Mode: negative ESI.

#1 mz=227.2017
Dominant (over 30%): [227.2015 [C14H27O2- precursor],59.0135 [C2H3O2-]]
Intermediate (10 to 30%): [166.9834,148.9727]
Minor (up to 10%): [172.8561,133.0307,132.8779,101.1360,97.9450,57.0198]
Ion C14H27O2-, likely [M-H]- of C14H28O2; structure open. Class: Fatty Acyls. (p = 0.92). Eluted at 11.5 min. Collision energy 35.
Ranked candidates for C14H28O2 [M-H]-: Dodecyl acetate, CCCCCCCCCCCCOC(C)=O: 0.11; Myristic acid, CCCCCCCCCCCCCC(=O)O: 0.10; none of these: 0.79

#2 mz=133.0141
Dominant (over 30%): [59.0135 [C2H3O2-]]
Intermediate (10 to 30%): [128.9956,118.1372,115.0032 [C4H3O4-],76.0811,71.0134 [C3H3O2-]]
Ion formula C4H5O5-; adduct and structure open. (p = 1.00). Eluted at 11.7 min. Collision energy 35.

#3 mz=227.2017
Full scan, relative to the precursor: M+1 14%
Dominant (over 30%): [227.2012 [C14H27O2- precursor],59.0135 [C2H3O2-]]
Intermediate (10 to 30%): [166.9833,148.9725]
Minor (up to 10%): [213.7940,145.9475,124.8526,105.0152,63.0829]
Ion C14H27O2-, likely [M-H]- of C14H28O2; structure open. Class: Fatty Acyls. (p = 0.93). Eluted at 12.2 min. Collision energy 35.
Ranked candidates for C14H28O2 [M-H]-: Dodecyl acetate, CCCCCCCCCCCCOC(C)=O: 0.11; Myristic acid, CCCCCCCCCCCCCC(=O)O: 0.10; none of these: 0.79

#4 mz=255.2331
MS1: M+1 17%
Dominant (over 30%): [255.2328 [C16H31O2- precursor],59.0135 [C2H3O2-]]
Ion C16H31O2-, likely [M-H]- of C16H32O2; structure open. Class: Fatty Acyls. (p = 0.94). Eluted at 11.5 min. Collision energy 35.
Ranked candidates for C16H32O2 [M-H]-: Palmitic acid, CCCCCCCCCCCCCCCC(=O)O: 0.30; Tetradecyl acetate, CCCCCCCCCCCCCCOC(C)=O: 0.07; none of these: 0.63

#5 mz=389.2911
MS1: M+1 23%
Dominant (over 30%): [59.0135 [C2H3O2-]]
Intermediate (10 to 30%): [354.2746,192.9576,55.0812]
Ion formula C21H41O6-; adduct and structure open. (p = 0.95). Eluted at 11.6 min. Collision energy 35.

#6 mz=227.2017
Dominant (over 30%): [227.2019 [C14H27O2- precursor],59.0135 [C2H3O2-]]
Intermediate (10 to 30%): [166.9830,148.9725]
Minor (up to 10%): [201.8546,99.9925,97.1339,84.0629,82.0123,79.9484]
Ion C14H27O2-, likely [M-H]- of C14H28O2; structure open. Class: Fatty Acyls. (p = 0.93). Eluted at 12.1 min. Collision energy 35.
Ranked candidates for C14H28O2 [M-H]-: Dodecyl acetate, CCCCCCCCCCCCOC(C)=O: 0.11; Myristic acid, CCCCCCCCCCCCCC(=O)O: 0.10; none of these: 0.79

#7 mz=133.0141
Dominant (over 30%): [59.0135 [C2H3O2-]]
Intermediate (10 to 30%): [115.0031 [C4H3O4-],102.8930,101.9832,71.0133 [C3H3O2-]]
Ion formula C4H5O5-; adduct and structure open. (p = 0.99). Eluted at 11.8 min. Collision energy 35.

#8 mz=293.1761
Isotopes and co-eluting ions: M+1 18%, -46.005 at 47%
Dominant (over 30%): [236.1050 [C13H16O4-•],221.1540 [C14H21O2-],220.1460 [C14H20O2-•]]
Intermediate (10 to 30%): [150.9562,140.1775,104.0246,80.0008,61.0463]
Ion formula C17H25O4-; adduct and structure open. (p = 1.00). Eluted at 11.6 min. Collision energy 35.

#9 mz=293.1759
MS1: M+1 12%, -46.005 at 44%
Dominant (over 30%): [236.1050 [C13H16O4-•],221.1541 [C14H21O2-],220.1460 [C14H20O2-•]]
Intermediate (10 to 30%): [264.7224,262.2900,236.1890,149.9983,97.1190]
Ion formula C17H25O4-; adduct and structure open. (p = 1.00). Eluted at 11.9 min. Collision energy 35.

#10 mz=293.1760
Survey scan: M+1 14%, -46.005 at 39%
Dominant (over 30%): [236.1051 [C13H16O4-•],221.1543 [C14H21O2-],220.1465 [C14H20O2-•]]
Intermediate (10 to 30%): [152.8238,142.1160,112.8839,96.9691,79.9767]
Ion formula C17H25O4-; adduct and structure open. (p = 1.00). Eluted at 11.7 min. Collision energy 35.

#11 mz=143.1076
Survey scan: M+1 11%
Dominant (over 30%): [143.1074 [C8H15O2- precursor],59.0135 [C2H3O2-]]
Minor (up to 10%): [80.9163]
Ion C8H15O2-, likely [M-H]- of C8H16O2; structure open. (p = 0.95). Eluted at 11.4 min. Collision energy 35.
Ranked candidates for C8H16O2 [M-H]-: Hexyl acetate, CCCCCCOC(C)=O: 0.25; none of these: 0.75

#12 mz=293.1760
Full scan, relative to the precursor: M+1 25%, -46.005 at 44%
Dominant (over 30%): [236.1046 [C13H16O4-•],221.1542 [C14H21O2-],220.1460 [C14H20O2-•]]
Intermediate (10 to 30%): [285.8216,239.8767,117.8715,96.9692,95.8636,82.0778,73.0473]
Ion formula C17H25O4-; adduct and structure open. (p = 1.00). Eluted at 11.8 min. Collision energy 35.

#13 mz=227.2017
Dominant (over 30%): [227.2011 [C14H27O2- precursor],59.0135 [C2H3O2-]]
Intermediate (10 to 30%): [166.9831]
Minor (up to 10%): [194.9324,177.9078,148.9723,92.9066,71.0419]
Ion C14H27O2-, likely [M-H]- of C14H28O2; structure open. Class: Fatty Acyls. (p = 0.93). Eluted at 11.6 min. Collision energy 35.
Ranked candidates for C14H28O2 [M-H]-: Dodecyl acetate, CCCCCCCCCCCCOC(C)=O: 0.11; Myristic acid, CCCCCCCCCCCCCC(=O)O: 0.10; none of these: 0.79

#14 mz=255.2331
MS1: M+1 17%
Dominant (over 30%): [255.2326 [C16H31O2- precursor],59.0135 [C2H3O2-]]
Minor (up to 10%): [156.9902]
Ion C16H31O2-, likely [M-H]- of C16H32O2; structure open. (p = 0.95). Eluted at 11.8 min. Collision energy 35.
Ranked candidates for C16H32O2 [M-H]-: Tetradecyl acetate, CCCCCCCCCCCCCCOC(C)=O: 0.12; none of these: 0.88

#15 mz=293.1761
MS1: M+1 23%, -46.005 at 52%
Dominant (over 30%): [236.1046 [C13H16O4-•],221.1540 [C14H21O2-]]
Intermediate (10 to 30%): [222.8281,220.1465 [C14H20O2-•],149.9748,149.9688,57.9045]
Ion formula C17H25O4-; adduct and structure open. (p = 1.00). Eluted at 11.5 min. Collision energy 35.

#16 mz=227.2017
Dominant (over 30%): [227.2013 [C14H27O2- precursor],59.0135 [C2H3O2-]]
Intermediate (10 to 30%): [166.9830]
Minor (up to 10%): [148.9727,57.8896]
Ion C14H27O2-, likely [M-H]- of C14H28O2; structure open. Class: Fatty Acyls. (p = 0.94). Eluted at 12.0 min. Collision energy 35.
Ranked candidates for C14H28O2 [M-H]-: Dodecyl acetate, CCCCCCCCCCCCOC(C)=O: 0.11; Myristic acid, CCCCCCCCCCCCCC(=O)O: 0.10; none of these: 0.79

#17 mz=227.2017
Dominant (over 30%): [227.2011 [C14H27O2- precursor],59.0135 [C2H3O2-]]
Intermediate (10 to 30%): [166.9832,148.9728]
Minor (up to 10%): [202.1271,107.0044,87.1143]
Ion C14H27O2-, likely [M-H]- of C14H28O2; structure open. Class: Fatty Acyls. (p = 0.94). Eluted at 11.9 min. Collision energy 35.
Ranked candidates for C14H28O2 [M-H]-: Dodecyl acetate, CCCCCCCCCCCCOC(C)=O: 0.11; Myristic acid, CCCCCCCCCCCCCC(=O)O: 0.10; none of these: 0.79

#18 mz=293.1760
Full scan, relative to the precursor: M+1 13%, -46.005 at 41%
Dominant (over 30%): [236.1049 [C13H16O4-•],221.1544 [C14H21O2-],220.1460 [C14H20O2-•]]
Intermediate (10 to 30%): [204.8722,67.9104,66.0941,59.9187,54.0417]
Ion formula C17H25O4-; adduct and structure open. (p = 1.00). Eluted at 12.3 min. Collision energy 35.

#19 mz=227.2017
Dominant (over 30%): [227.2014 [C14H27O2- precursor],59.0135 [C2H3O2-]]
Intermediate (10 to 30%): [166.9832,148.9724]
Minor (up to 10%): [222.9204]
Ion C14H27O2-, likely [M-H]- of C14H28O2; structure open. Class: Fatty Acyls. (p = 0.94). Eluted at 12.2 min. Collision energy 35.
Ranked candidates for C14H28O2 [M-H]-: Dodecyl acetate, CCCCCCCCCCCCOC(C)=O: 0.11; Myristic acid, CCCCCCCCCCCCCC(=O)O: 0.10; none of these: 0.79

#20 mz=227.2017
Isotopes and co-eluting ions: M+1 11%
Dominant (over 30%): [227.2011 [C14H27O2- precursor],59.0135 [C2H3O2-]]
Intermediate (10 to 30%): [166.9830]
Minor (up to 10%): [159.0553,92.9726,75.9866,60.9526,56.0443]
Ion C14H27O2-, likely [M-H]- of C14H28O2; structure open. (p = 0.95). Eluted at 11.7 min. Collision energy 35.
Ranked candidates for C14H28O2 [M-H]-: Dodecyl acetate, CCCCCCCCCCCCOC(C)=O: 0.15; none of these: 0.85

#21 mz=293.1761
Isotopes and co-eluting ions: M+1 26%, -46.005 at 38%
Dominant (over 30%): [236.1050 [C13H16O4-•],221.1543 [C14H21O2-],220.1464 [C14H20O2-•],96.9689]
Intermediate (10 to 30%): [289.9837,150.0025,112.8875,57.0834]
Ion formula C17H25O4-; adduct and structure open. (p = 1.00). Eluted at 12.2 min. Collision energy 35.

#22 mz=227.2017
Dominant (over 30%): [227.2014 [C14H27O2- precursor],59.0135 [C2H3O2-]]
Intermediate (10 to 30%): [166.9832]
Minor (up to 10%): [148.9726,148.0250]
Ion C14H27O2-, likely [M-H]- of C14H28O2; structure open. Class: Fatty Acyls. (p = 0.94). Eluted at 11.4 min. Collision energy 35.
Ranked candidates for C14H28O2 [M-H]-: Dodecyl acetate, CCCCCCCCCCCCOC(C)=O: 0.11; Myristic acid, CCCCCCCCCCCCCC(=O)O: 0.10; none of these: 0.79

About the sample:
Species: Vibrio cholerae
Acquired on: Thermo Fusion Orbitrap
Material: bacterial cells
Strain: N16961 background
Method: hilic neg
Sample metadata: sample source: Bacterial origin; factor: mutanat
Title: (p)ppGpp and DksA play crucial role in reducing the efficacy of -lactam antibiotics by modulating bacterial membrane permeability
